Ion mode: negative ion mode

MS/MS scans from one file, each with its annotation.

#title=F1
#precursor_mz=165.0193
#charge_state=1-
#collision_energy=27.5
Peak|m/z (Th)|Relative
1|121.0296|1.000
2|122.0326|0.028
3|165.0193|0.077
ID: Ion C8H5O4-, likely [M-H]- of C8H6O4; structure open.
Annotated peaks: m/z 121.0296 C7H5O2- loss of CO2; m/z 165.0193 C8H5O4- precursor

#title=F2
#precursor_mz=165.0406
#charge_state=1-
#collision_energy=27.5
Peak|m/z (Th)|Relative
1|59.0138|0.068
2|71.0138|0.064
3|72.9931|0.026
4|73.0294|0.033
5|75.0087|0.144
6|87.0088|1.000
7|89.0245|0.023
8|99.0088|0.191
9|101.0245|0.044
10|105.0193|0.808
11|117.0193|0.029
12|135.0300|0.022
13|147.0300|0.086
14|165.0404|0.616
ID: Composition C5H9O6-; not identified further. Class: Organooxygen compounds.
Annotated peaks: m/z 59.0138 C2H3O2-; m/z 71.0138 C3H3O2- loss of C2H6O4; m/z 75.0087 C2H3O3- loss of C3H6O3; m/z 87.0088 C3H3O3- loss of C2H6O3; m/z 99.0088 C4H3O3- loss of CH6O3; m/z 101.0245 C4H5O3- loss of CH2O2 + H2O; m/z 105.0193 C3H5O4- loss of C2H4O2; m/z 147.0300 C5H7O5- loss of H2O; m/z 165.0404 C5H9O6- precursor

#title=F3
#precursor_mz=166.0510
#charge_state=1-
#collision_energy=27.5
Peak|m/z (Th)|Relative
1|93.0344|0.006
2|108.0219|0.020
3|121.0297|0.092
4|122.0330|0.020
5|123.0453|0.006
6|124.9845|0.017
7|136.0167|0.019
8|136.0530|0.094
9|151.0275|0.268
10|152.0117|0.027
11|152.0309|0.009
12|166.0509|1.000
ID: Ion C8H8NO3-, likely [M-H]- of C8H9NO3; structure open. Class: Phenols.
Structure candidates for C8H9NO3 [M-H]-, most likely first: 4-ethyl-2-nitrophenol, CCc1ccc(O)c([N+](=O)[O-])c1 (0.16); other (0.84)
Annotated peaks: m/z 121.0297 C7H5O2- loss of CH3NO; m/z 151.0275 C7H5NO3-•; m/z 166.0509 C8H8NO3- precursor

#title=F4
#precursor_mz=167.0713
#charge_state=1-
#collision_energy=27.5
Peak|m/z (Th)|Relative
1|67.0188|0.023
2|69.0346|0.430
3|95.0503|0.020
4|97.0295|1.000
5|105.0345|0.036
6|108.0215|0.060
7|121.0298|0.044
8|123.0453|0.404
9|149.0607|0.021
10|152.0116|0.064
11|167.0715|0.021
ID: Composition C9H11O3-; not identified further.
Annotated peaks: m/z 69.0346 C4H5O- loss of C5H6O2; m/z 97.0295 C5H5O2- loss of C4H6O; m/z 121.0298 C7H5O2- loss of C2H6O; m/z 123.0453 C7H7O2- loss of C2H4O; m/z 167.0715 C9H11O3- precursor

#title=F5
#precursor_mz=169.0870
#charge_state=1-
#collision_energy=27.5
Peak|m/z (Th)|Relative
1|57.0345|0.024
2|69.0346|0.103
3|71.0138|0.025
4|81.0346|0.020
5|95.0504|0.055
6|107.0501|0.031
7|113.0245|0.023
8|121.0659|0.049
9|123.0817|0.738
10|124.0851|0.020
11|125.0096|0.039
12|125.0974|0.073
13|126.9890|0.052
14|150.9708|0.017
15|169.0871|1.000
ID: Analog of 4-hydroxycyclohexanecarboxylic acid (O=C(O)C1CCC(O)CC1); mass difference +26.0157, +C2H2. That gives C9H14O3 ([M-H]-). Treat the relationship as a lead only.
Annotated peaks: m/z 69.0346 C4H5O-; m/z 71.0138 C3H3O2- loss of C6H10O; m/z 81.0346 C5H5O- loss of C4H8O2; m/z 95.0504 C6H7O- loss of C3H6O2; m/z 121.0659 C8H9O- loss of CH4O2; m/z 123.0817 C8H11O- loss of CH2O2; m/z 125.0974 C8H13O- loss of CO2; m/z 169.0871 C9H13O3- precursor
